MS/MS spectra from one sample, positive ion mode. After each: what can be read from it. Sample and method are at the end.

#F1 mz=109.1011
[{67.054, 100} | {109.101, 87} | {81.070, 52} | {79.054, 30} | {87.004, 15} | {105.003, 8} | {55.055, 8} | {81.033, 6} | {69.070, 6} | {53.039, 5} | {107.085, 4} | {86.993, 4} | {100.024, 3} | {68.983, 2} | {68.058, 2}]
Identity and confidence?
Composition C8H13+; not identified further. Retention time: 3.5 min.

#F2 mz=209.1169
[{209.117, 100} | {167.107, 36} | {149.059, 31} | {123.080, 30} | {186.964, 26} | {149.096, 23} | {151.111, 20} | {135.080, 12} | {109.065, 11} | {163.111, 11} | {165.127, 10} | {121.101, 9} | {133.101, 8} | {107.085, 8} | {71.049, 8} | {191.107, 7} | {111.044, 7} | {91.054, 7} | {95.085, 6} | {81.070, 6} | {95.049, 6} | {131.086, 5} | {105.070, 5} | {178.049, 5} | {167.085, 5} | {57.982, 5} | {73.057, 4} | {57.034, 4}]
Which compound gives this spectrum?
Composition C12H17O3+; not identified further. Retention time: 3.6 min.

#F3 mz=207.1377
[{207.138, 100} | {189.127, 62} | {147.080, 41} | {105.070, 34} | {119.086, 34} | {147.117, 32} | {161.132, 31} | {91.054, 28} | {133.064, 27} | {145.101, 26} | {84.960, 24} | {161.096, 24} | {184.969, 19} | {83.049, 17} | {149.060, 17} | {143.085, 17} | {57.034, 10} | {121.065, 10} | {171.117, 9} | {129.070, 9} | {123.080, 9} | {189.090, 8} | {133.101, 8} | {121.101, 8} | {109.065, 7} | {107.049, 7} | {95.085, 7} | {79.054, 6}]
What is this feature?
Composition C13H19O2+; not identified further. Retention time: 3.6 min.

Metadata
Organism: Mus musculus
Acquired on: Q Exactive
Preparation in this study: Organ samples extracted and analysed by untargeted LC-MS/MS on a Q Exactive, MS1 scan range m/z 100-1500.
Sex: female
Material: heart
Title: ABX 3D Mouse Plates 22-28
